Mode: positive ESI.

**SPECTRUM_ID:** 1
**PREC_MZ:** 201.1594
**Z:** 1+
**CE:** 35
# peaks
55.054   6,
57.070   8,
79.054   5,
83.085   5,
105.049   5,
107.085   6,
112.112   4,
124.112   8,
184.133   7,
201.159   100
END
Tentative composition C10H21N2O2+. (p = 0.76). Elutes at 228 s.
Peak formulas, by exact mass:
  201.159 = C10H21N2O2+ (precursor)
  184.133 = C10H18NO2+ loss of NH3
  124.112 = C8H14N+ loss of C2H7NO2
  112.112 = C7H14N+ loss of C3H7NO2
  107.085 = C8H11+ loss of C2H10N2O2
  83.085 = C6H11+ loss of C4H10N2O2
  79.054 = C6H7+ loss of C4H14N2O2
  57.070 = C4H9+ loss of C6H12N2O2
  55.054 = C4H7+ loss of C6H14N2O2

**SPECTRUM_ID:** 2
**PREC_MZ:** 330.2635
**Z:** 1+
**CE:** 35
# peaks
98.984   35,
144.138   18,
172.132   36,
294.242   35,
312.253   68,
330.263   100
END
The ion is C18H36NO4+. (p = 0.98). Elutes at 220 s.
Peak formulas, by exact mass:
  330.263 = C18H36NO4+ (precursor)
  312.253 = C18H34NO3+ loss of H2O
  294.242 = C18H32NO2+ loss of 2 H2O
  172.132 = C9H18NO2+ loss of C9H18O2
  144.138 = C8H18NO+ loss of C10H18O3

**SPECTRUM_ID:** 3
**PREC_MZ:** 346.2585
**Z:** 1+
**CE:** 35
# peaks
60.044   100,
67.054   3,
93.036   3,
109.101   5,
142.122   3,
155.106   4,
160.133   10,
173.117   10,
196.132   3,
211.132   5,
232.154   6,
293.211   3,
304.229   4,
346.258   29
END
C18H36NO5+ fits the precursor and fragments; [M+H]+ of C18H35NO5. Structure not assigned. Elutes at 233 s.
Peak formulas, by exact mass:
  346.258 = C18H36NO5+ (precursor)
  232.154 = C11H22NO4+ loss of C7H14O
  173.117 = C9H17O3+ loss of C9H19NO2
  160.133 = C8H18NO2+ loss of C10H18O3
  155.106 = C9H15O2+ loss of C9H21NO3
  109.101 = C8H13+
  60.044 = C2H6NO+

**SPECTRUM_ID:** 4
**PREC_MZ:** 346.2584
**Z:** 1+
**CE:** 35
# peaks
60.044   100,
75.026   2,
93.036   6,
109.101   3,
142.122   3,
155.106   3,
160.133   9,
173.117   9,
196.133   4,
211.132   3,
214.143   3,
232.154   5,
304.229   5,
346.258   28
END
Tentative composition C18H36NO5+. This ion alone may not settle the call. (p = 0.71). Elutes at 227 s.
Peak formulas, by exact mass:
  346.258 = C18H36NO5+ (precursor)
  232.154 = C11H22NO4+ loss of C7H14O
  173.117 = C9H17O3+ loss of C9H19NO2
  160.133 = C8H18NO2+ loss of C10H18O3
  60.044 = C2H6NO+

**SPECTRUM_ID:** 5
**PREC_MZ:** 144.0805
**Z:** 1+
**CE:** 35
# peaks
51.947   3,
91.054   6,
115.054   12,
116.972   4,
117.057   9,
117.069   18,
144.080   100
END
The ion is C10H10N+. (p = 1.00). Elutes at 238 s.
Peak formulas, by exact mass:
  144.080 = C10H10N+ (precursor)
  117.069 = C9H9+ loss of HCN
  117.057 = C8H7N+•
  115.054 = C9H7+ loss of CH3N
  91.054 = C7H7+ loss of C3H3N

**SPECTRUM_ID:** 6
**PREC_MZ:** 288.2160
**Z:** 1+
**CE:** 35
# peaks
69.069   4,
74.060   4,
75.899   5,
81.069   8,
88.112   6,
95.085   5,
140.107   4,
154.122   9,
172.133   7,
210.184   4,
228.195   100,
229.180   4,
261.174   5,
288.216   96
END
The ion is C15H30NO4+. Class: Fatty Acyls. (p = 1.00). Elutes at 218 s.
Peak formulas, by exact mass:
  288.216 = C15H30NO4+ (precursor)
  229.180 = C13H25O3+ loss of C2H5NO
  228.195 = C13H26NO2+ loss of C2H4O2
  210.184 = C13H24NO+ loss of C2H6O3
  172.133 = C9H18NO2+ loss of C6H12O2
  154.122 = C9H16NO+ loss of C6H14O3
  140.107 = C8H14NO+ loss of C7H16O3
  95.085 = C7H11+ loss of C8H19NO4
  88.112 = C5H14N+
  81.069 = C6H9+
  74.060 = C3H8NO+
  69.069 = C5H9+

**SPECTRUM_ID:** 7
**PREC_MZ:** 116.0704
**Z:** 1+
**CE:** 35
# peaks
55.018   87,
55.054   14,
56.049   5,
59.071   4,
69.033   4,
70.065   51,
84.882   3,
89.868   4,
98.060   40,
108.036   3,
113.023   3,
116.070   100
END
Ion C5H10NO2+, likely [M+H]+ of C5H9NO2; structure open. (p = 0.93). Elutes at 220 s.
Peak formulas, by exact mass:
  116.070 = C5H10NO2+ (precursor)
  98.060 = C5H8NO+ loss of H2O
  70.065 = C4H8N+ loss of CH2O2
  69.033 = C4H5O+ loss of CH5NO
  56.049 = C3H6N+ loss of C2H4O2
  55.054 = C4H7+ loss of CH3NO2
  55.018 = C3H3O+ loss of C2H7NO
Structure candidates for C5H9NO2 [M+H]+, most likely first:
  5-hydroxypiperidin-2-one, O=C1CCC(O)CN1 7%
  5-(hydroxymethyl)pyrrolidin-2-one, O=C1CCC(CO)N1 5%
  none of these 88%

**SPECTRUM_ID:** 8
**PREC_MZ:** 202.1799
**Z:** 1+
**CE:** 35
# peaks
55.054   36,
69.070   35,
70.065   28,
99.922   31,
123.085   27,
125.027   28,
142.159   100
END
The ion is C11H24NO2+. Class: Carboxylic acids and derivatives. (p = 0.97). Elutes at 233 s.
Peak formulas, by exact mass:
  142.159 = C9H20N+ loss of C2H4O2
  70.065 = C4H8N+ loss of C7H16O2
  69.070 = C5H9+ loss of C6H15NO2
  55.054 = C4H7+ loss of C7H17NO2

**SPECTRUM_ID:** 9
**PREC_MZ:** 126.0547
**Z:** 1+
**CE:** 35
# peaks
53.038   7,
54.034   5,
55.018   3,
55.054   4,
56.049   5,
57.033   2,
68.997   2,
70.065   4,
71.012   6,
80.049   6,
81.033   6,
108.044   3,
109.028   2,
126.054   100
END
Ion C6H8NO2+, likely [M+H]+ of C6H7NO2; structure open. (p = 0.99). Elutes at 227 s.
Peak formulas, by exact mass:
  126.054 = C6H8NO2+ (precursor)
  109.028 = C6H5O2+ loss of NH3
  108.044 = C6H6NO+ loss of H2O
  81.033 = C5H5O+ loss of CH3NO
  80.049 = C5H6N+ loss of CH2O2
  71.012 = C3H3O2+ loss of C3H5N
  70.065 = C4H8N+ loss of C2O2
  68.997 = C3HO2+ loss of C3H7N
  57.033 = C3H5O+ loss of C3H3NO
  56.049 = C3H6N+ loss of C3H2O2
  55.054 = C4H7+ loss of C2HNO2
  55.018 = C3H3O+ loss of C3H5NO
  54.034 = C3H4N+ loss of C3H4O2
  53.038 = C4H5+ loss of C2H3NO2
Structure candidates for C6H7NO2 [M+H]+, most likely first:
  2-methyl-4H-1,4-oxazepin-5-one, CC1=CNC(=O)C=CO1 6%
  Cc1occc(=O)c1N (in silico) 4%
  Cc1c(N)occc1=O (in silico) 3%
  none of these 87%

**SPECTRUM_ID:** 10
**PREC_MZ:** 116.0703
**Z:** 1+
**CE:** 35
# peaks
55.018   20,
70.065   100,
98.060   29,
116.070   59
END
Ion C5H10NO2+, likely [M+H]+ of C5H9NO2; structure open. (p = 0.93). Elutes at 231 s.
Peak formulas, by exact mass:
  116.070 = C5H10NO2+ (precursor)
  98.060 = C5H8NO+ loss of H2O
  70.065 = C4H8N+ loss of CH2O2
  55.018 = C3H3O+ loss of C2H7NO
Structure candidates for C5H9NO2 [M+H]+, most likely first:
  Proline, O=C(O)C1CCCN1 48%
  4-iminopentanoic acid, CC(=N)CCC(=O)O 6%
  none of these 46%

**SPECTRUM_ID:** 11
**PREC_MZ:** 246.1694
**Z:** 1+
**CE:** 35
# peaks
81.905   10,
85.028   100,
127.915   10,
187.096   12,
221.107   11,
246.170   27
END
The ion is C12H24NO4+. (p = 0.98). Elutes at 223 s.
Peak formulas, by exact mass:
  246.170 = C12H24NO4+ (precursor)
  187.096 = C9H15O4+ loss of C3H9N
  85.028 = C4H5O2+ loss of C8H19NO2

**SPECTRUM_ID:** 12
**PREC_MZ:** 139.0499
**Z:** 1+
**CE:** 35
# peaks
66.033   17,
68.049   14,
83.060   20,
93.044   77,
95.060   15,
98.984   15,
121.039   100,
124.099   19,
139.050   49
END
Urocanic acid, C6H6N2O2, [M+H]+, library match (level 2). SMILES O=C(O)C=Cc1cnc[nH]1 No standard was run, so an isomer is possible. Belongs to Organoheterocyclic compounds / Azoles. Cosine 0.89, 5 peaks. Elutes at 226 s.
Peak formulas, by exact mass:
  139.050 = C6H7N2O2+ (precursor)
  121.039 = C6H5N2O+ loss of H2O
  95.060 = C5H7N2+ loss of CO2
  93.044 = C5H5N2+ loss of CH2O2
  68.049 = C4H6N+ loss of C2HNO2
  66.033 = C4H4N+ loss of C2H3NO2

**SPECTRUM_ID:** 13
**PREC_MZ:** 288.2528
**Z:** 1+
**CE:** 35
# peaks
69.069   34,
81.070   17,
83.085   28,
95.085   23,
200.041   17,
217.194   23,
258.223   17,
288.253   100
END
The ion is C16H34NO3+. (p = 0.98). Elutes at 235 s.
Peak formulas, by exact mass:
  288.253 = C16H34NO3+ (precursor)
  217.194 = C16H25+ loss of H9NO3
  95.085 = C7H11+ loss of C9H23NO3
  83.085 = C6H11+
  81.070 = C6H9+
  69.069 = C5H9+

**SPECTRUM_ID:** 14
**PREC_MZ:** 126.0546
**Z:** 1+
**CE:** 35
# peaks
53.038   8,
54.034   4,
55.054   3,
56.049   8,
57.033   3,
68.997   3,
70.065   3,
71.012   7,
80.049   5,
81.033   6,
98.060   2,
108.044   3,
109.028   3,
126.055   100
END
Ion C6H8NO2+, likely [M+H]+ of C6H7NO2; structure open. (p = 0.99). Elutes at 230 s.
Peak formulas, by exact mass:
  126.055 = C6H8NO2+ (precursor)
  109.028 = C6H5O2+ loss of NH3
  108.044 = C6H6NO+ loss of H2O
  98.060 = C5H8NO+ loss of CO
  81.033 = C5H5O+ loss of CH3NO
  80.049 = C5H6N+ loss of CH2O2
  71.012 = C3H3O2+ loss of C3H5N
  70.065 = C4H8N+ loss of C2O2
  68.997 = C3HO2+ loss of C3H7N
  57.033 = C3H5O+ loss of C3H3NO
  56.049 = C3H6N+ loss of C3H2O2
  55.054 = C4H7+ loss of C2HNO2
  54.034 = C3H4N+ loss of C3H4O2
  53.038 = C4H5+ loss of C2H3NO2
Structure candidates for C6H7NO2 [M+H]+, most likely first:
  2-methyl-4H-1,4-oxazepin-5-one, CC1=CNC(=O)C=CO1 6%
  Cc1occc(=O)c1N (in silico) 4%
  Cc1c(N)occc1=O (in silico) 3%
  none of these 87%

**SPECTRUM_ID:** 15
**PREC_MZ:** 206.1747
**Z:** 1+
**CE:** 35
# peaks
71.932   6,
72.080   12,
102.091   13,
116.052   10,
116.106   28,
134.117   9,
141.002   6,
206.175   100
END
The ion is C10H24NO3+. (p = 0.93). Elutes at 225 s.
Peak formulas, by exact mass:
  206.175 = C10H24NO3+ (precursor)
  134.117 = C6H16NO2+ loss of C4H8O
  116.106 = C6H14NO+ loss of C4H10O2
  102.091 = C5H12NO+ loss of C5H12O2
  72.080 = C4H10N+ loss of C6H14O3

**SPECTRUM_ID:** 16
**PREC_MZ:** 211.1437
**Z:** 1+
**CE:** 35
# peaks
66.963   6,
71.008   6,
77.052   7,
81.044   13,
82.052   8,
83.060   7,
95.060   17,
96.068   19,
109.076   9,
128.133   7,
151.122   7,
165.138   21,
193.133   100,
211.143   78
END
Ion C11H19N2O2+, likely [M+H]+ of C11H18N2O2; structure open. Class: Fatty Acyls. (p = 0.96). Elutes at 222 s.
Peak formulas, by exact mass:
  211.143 = C11H19N2O2+ (precursor)
  193.133 = C11H17N2O+ loss of H2O
  165.138 = C10H17N2+ loss of CH2O2
  151.122 = C9H15N2+ loss of C2H4O2
  109.076 = C6H9N2+ loss of C5H10O2
  95.060 = C5H7N2+ loss of C6H12O2
  83.060 = C4H7N2+ loss of C7H12O2
  81.044 = C4H5N2+ loss of C7H14O2
Structure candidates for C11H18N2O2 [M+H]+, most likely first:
  8-(1H-imidazol-5-yl)octanoic acid, O=C(O)CCCCCCCc1cnc[nH]1 44%
  none of these 56%

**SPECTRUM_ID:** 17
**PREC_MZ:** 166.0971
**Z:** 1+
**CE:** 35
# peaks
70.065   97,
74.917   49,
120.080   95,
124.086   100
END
The ion is C8H12N3O+. (p = 0.90). Elutes at 235 s.
Peak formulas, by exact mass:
  124.086 = C6H10N3+ loss of C2H2O
  70.065 = C4H8N+ loss of C4H4N2O
Structure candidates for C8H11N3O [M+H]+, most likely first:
  CC(=O)Nc1cc(C)cc(N)n1 (in silico) 7%
  2,3-dimethyl-7,8-dihydro-5H-imidazo[1,2-a]pyrimidin-6-one, Cc1nc2n(c1C)CC(=O)CN2 6%
  none of these 87%

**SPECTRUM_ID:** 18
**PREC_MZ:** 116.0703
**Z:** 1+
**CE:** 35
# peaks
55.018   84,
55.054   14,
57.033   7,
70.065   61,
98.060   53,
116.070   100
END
Ion C5H10NO2+, likely [M+H]+ of C5H9NO2; structure open. (p = 0.93). Elutes at 227 s.
Peak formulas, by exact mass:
  116.070 = C5H10NO2+ (precursor)
  98.060 = C5H8NO+ loss of H2O
  70.065 = C4H8N+ loss of CH2O2
  57.033 = C3H5O+ loss of C2H5NO
  55.054 = C4H7+ loss of CH3NO2
  55.018 = C3H3O+ loss of C2H7NO
Structure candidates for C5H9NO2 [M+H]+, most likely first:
  5-(hydroxymethyl)pyrrolidin-2-one, O=C1CCC(CO)N1 7%
  5-iminopentanoic acid, N=CCCCC(=O)O 4%
  none of these 89%

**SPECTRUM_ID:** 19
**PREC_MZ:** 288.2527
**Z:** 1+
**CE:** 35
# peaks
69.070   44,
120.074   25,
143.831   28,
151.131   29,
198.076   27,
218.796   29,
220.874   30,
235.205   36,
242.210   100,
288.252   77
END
The ion is C16H34NO3+. (p = 0.95). Elutes at 229 s.
Peak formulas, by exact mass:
  288.252 = C16H34NO3+ (precursor)
  242.210 = C14H28NO2+ loss of C2H6O
  235.205 = C16H27O+ loss of 2 H2O + NH3
  69.070 = C5H9+

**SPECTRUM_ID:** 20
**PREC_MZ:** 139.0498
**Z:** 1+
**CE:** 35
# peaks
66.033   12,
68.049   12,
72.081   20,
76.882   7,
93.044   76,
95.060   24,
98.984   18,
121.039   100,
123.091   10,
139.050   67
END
Neutral formula C6H6N2O2 ([M+H]+); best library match Urocanic acid, SMILES O=C(O)C=Cc1cnc[nH]1. A positional isomer or stereoisomer could give the same spectrum. Belongs to Organoheterocyclic compounds / Azoles. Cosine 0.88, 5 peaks. Elutes at 223 s.
Peak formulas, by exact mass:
  139.050 = C6H7N2O2+ (precursor)
  121.039 = C6H5N2O+ loss of H2O
  95.060 = C5H7N2+ loss of CO2
  93.044 = C5H5N2+ loss of CH2O2
  68.049 = C4H6N+ loss of C2HNO2
  66.033 = C4H4N+ loss of C2H3NO2

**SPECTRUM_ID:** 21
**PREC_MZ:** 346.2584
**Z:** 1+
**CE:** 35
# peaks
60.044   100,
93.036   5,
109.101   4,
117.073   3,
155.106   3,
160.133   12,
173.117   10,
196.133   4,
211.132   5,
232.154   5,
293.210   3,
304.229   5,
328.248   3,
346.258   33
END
Tentative composition C18H36NO5+. This ion alone may not settle the call. (p = 0.58). Elutes at 230 s.
Peak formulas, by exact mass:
  346.258 = C18H36NO5+ (precursor)
  232.154 = C11H22NO4+ loss of C7H14O
  173.117 = C9H17O3+ loss of C9H19NO2
  160.133 = C8H18NO2+ loss of C10H18O3
  60.044 = C2H6NO+

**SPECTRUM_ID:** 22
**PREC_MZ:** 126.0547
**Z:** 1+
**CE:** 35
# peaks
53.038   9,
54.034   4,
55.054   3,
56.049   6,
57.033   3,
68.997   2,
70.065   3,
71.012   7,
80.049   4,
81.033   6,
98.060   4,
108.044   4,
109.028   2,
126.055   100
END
Ion C6H8NO2+, likely [M+H]+ of C6H7NO2; structure open. (p = 0.99). Elutes at 237 s.
Peak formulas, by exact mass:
  126.055 = C6H8NO2+ (precursor)
  109.028 = C6H5O2+ loss of NH3
  108.044 = C6H6NO+ loss of H2O
  98.060 = C5H8NO+ loss of CO
  81.033 = C5H5O+ loss of CH3NO
  80.049 = C5H6N+ loss of CH2O2
  71.012 = C3H3O2+ loss of C3H5N
  70.065 = C4H8N+ loss of C2O2
  68.997 = C3HO2+ loss of C3H7N
  57.033 = C3H5O+ loss of C3H3NO
  56.049 = C3H6N+ loss of C3H2O2
  55.054 = C4H7+ loss of C2HNO2
  54.034 = C3H4N+ loss of C3H4O2
  53.038 = C4H5+ loss of C2H3NO2
Structure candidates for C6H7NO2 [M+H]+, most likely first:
  2-methyl-4H-1,4-oxazepin-5-one, CC1=CNC(=O)C=CO1 6%
  Cc1occc(=O)c1N (in silico) 4%
  Cc1c(N)occc1=O (in silico) 3%
  none of these 87%

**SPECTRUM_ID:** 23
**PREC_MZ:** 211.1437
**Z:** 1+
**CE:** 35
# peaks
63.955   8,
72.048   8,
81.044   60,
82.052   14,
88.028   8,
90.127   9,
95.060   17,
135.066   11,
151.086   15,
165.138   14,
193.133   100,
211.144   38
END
Ion C11H19N2O2+, likely [M+H]+ of C11H18N2O2; structure open. Class: Fatty Acyls. (p = 0.95). Elutes at 232 s.
Peak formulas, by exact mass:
  211.144 = C11H19N2O2+ (precursor)
  193.133 = C11H17N2O+ loss of H2O
  165.138 = C10H17N2+ loss of CH2O2
  151.086 = C8H11N2O+ loss of C3H8O
  95.060 = C5H7N2+ loss of C6H12O2
  81.044 = C4H5N2+ loss of C7H14O2
Structure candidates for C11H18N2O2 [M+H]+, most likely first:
  8-(1H-imidazol-5-yl)octanoic acid, O=C(O)CCCCCCCc1cnc[nH]1 44%
  none of these 56%

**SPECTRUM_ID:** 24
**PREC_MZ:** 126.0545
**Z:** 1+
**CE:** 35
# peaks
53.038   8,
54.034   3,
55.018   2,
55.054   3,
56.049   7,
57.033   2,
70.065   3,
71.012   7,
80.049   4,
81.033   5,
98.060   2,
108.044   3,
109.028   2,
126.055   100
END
The ion is C6H8NO2+. (p = 1.00). Elutes at 224 s.
Peak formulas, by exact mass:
  126.055 = C6H8NO2+ (precursor)
  109.028 = C6H5O2+ loss of NH3
  108.044 = C6H6NO+ loss of H2O
  98.060 = C5H8NO+ loss of CO
  81.033 = C5H5O+ loss of CH3NO
  80.049 = C5H6N+ loss of CH2O2
  71.012 = C3H3O2+ loss of C3H5N
  70.065 = C4H8N+ loss of C2O2
  57.033 = C3H5O+ loss of C3H3NO
  56.049 = C3H6N+ loss of C3H2O2
  55.054 = C4H7+ loss of C2HNO2
  55.018 = C3H3O+ loss of C3H5NO
  54.034 = C3H4N+ loss of C3H4O2
  53.038 = C4H5+ loss of C2H3NO2

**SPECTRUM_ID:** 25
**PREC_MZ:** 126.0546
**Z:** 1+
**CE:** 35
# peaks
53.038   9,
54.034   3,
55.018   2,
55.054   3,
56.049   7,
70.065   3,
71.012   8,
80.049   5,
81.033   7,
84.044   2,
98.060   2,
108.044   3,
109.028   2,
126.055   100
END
The ion is C6H8NO2+. (p = 1.00). Elutes at 220 s.
Peak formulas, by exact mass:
  126.055 = C6H8NO2+ (precursor)
  109.028 = C6H5O2+ loss of NH3
  108.044 = C6H6NO+ loss of H2O
  98.060 = C5H8NO+ loss of CO
  84.044 = C4H6NO+ loss of C2H2O
  81.033 = C5H5O+ loss of CH3NO
  80.049 = C5H6N+ loss of CH2O2
  71.012 = C3H3O2+ loss of C3H5N
  70.065 = C4H8N+ loss of C2O2
  56.049 = C3H6N+ loss of C3H2O2
  55.054 = C4H7+ loss of C2HNO2
  55.018 = C3H3O+ loss of C3H5NO
  54.034 = C3H4N+ loss of C3H4O2
  53.038 = C4H5+ loss of C2H3NO2

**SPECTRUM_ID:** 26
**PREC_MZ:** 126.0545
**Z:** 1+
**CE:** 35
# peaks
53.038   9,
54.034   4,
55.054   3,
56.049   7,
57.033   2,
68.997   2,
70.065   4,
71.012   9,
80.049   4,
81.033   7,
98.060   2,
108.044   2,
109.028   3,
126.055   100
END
Ion C6H8NO2+, likely [M+H]+ of C6H7NO2; structure open. (p = 0.99). Elutes at 233 s.
Peak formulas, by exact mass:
  126.055 = C6H8NO2+ (precursor)
  109.028 = C6H5O2+ loss of NH3
  108.044 = C6H6NO+ loss of H2O
  98.060 = C5H8NO+ loss of CO
  81.033 = C5H5O+ loss of CH3NO
  80.049 = C5H6N+ loss of CH2O2
  71.012 = C3H3O2+ loss of C3H5N
  70.065 = C4H8N+ loss of C2O2
  68.997 = C3HO2+ loss of C3H7N
  57.033 = C3H5O+ loss of C3H3NO
  56.049 = C3H6N+ loss of C3H2O2
  55.054 = C4H7+ loss of C2HNO2
  54.034 = C3H4N+ loss of C3H4O2
  53.038 = C4H5+ loss of C2H3NO2
Structure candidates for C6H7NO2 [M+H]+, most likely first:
  2-methyl-4H-1,4-oxazepin-5-one, CC1=CNC(=O)C=CO1 6%
  Cc1occc(=O)c1N (in silico) 4%
  Cc1c(N)occc1=O (in silico) 3%
  none of these 87%

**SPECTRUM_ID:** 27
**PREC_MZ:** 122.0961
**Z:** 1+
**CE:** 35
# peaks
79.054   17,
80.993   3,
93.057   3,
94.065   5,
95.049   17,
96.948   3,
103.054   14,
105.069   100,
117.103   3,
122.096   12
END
The ion is C8H12N+. Class: Benzene and substituted derivatives. (p = 1.00). Elutes at 232 s.
Peak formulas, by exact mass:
  122.096 = C8H12N+ (precursor)
  105.069 = C8H9+ loss of NH3
  94.065 = C6H8N+ loss of C2H4
  79.054 = C6H7+ loss of C2H5N

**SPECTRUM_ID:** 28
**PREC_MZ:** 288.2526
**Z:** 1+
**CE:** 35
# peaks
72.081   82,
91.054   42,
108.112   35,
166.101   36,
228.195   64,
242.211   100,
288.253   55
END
The ion is C16H34NO3+. (p = 0.95). Elutes at 225 s.
Peak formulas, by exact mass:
  288.253 = C16H34NO3+ (precursor)
  242.211 = C14H28NO2+ loss of C2H6O
  228.195 = C13H26NO2+ loss of C3H8O
  91.054 = C7H7+ loss of C9H27NO3
  72.081 = C4H10N+

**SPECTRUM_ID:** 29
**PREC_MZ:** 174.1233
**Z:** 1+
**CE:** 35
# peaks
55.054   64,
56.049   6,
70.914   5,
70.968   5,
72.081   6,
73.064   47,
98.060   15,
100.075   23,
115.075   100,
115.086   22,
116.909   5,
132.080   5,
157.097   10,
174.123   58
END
Ion C7H16N3O2+, likely [M+H]+ of C7H15N3O2; structure open. (p = 0.96). Elutes at 224 s.
Peak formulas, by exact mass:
  174.123 = C7H16N3O2+ (precursor)
  157.097 = C7H13N2O2+ loss of NH3
  115.086 = C5H11N2O+ loss of C2H5NO
  115.075 = C6H11O2+ loss of CH5N3
  100.075 = C5H10NO+ loss of C2H6N2O
  98.060 = C5H8NO+ loss of C2H8N2O
  73.064 = C4H9O+ loss of C3H7N3O
  72.081 = C4H10N+ loss of C3H6N2O2
  56.049 = C3H6N+ loss of C4H10N2O2
  55.054 = C4H7+ loss of C3H9N3O2

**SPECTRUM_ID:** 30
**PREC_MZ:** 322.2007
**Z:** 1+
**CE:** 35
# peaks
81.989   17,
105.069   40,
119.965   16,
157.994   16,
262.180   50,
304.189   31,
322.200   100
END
Ion C18H28NO4+, likely [M+H]+ of C18H27NO4; structure open. (p = 0.82). Elutes at 220 s.
Peak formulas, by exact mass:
  322.200 = C18H28NO4+ (precursor)
  304.189 = C18H26NO3+ loss of H2O
  262.180 = C16H24NO2+ loss of C2H4O2
  105.069 = C8H9+

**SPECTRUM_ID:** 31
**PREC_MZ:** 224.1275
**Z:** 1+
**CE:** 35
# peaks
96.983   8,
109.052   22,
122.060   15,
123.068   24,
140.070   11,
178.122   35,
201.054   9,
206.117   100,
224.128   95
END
The ion is C12H18NO3+. (p = 1.00). Elutes at 218 s.
Peak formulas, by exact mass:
  224.128 = C12H18NO3+ (precursor)
  206.117 = C12H16NO2+ loss of H2O
  178.122 = C11H16NO+ loss of CH2O2
  140.070 = C7H10NO2+ loss of C5H8O
  123.068 = C7H9NO+•
  122.060 = C7H8NO+ loss of C5H10O2
  109.052 = C6H7NO+•

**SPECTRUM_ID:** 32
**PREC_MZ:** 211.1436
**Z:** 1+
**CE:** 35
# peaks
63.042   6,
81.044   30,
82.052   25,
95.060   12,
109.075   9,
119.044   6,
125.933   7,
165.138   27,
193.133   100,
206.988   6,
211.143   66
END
Ion C11H19N2O2+, likely [M+H]+ of C11H18N2O2; structure open. Class: Fatty Acyls. (p = 0.98). Elutes at 228 s.
Peak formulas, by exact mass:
  211.143 = C11H19N2O2+ (precursor)
  193.133 = C11H17N2O+ loss of H2O
  165.138 = C10H17N2+ loss of CH2O2
  109.075 = C6H9N2+ loss of C5H10O2
  95.060 = C5H7N2+ loss of C6H12O2
  81.044 = C4H5N2+ loss of C7H14O2
Structure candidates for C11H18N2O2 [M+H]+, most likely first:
  8-(1H-imidazol-5-yl)octanoic acid, O=C(O)CCCCCCCc1cnc[nH]1 44%
  none of these 56%

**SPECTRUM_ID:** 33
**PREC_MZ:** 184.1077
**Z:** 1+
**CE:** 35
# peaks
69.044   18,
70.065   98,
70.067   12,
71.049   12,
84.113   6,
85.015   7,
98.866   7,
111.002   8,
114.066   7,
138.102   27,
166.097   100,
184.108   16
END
The ion is C8H14N3O2+. (p = 0.99). Elutes at 233 s.
Peak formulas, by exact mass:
  184.108 = C8H14N3O2+ (precursor)
  166.097 = C8H12N3O+ loss of H2O
  138.102 = C7H12N3+ loss of CH2O2
  114.066 = C4H8N3O+ loss of C4H6O
  71.049 = C4H7O+ loss of C4H7N3O
  70.065 = C4H8N+ loss of C4H6N2O2
  69.044 = C3H5N2+ loss of C5H9NO2

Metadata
Organism: Homo sapiens
Instrument: Obitrap ID-X Tribrid
Decomposition stage: Skeletonised
Clinical group: deceased body donor
Time: 872 days post-mortem
Method: HILIC, positive ESI, metabolomics
Material: tibial bone
Project: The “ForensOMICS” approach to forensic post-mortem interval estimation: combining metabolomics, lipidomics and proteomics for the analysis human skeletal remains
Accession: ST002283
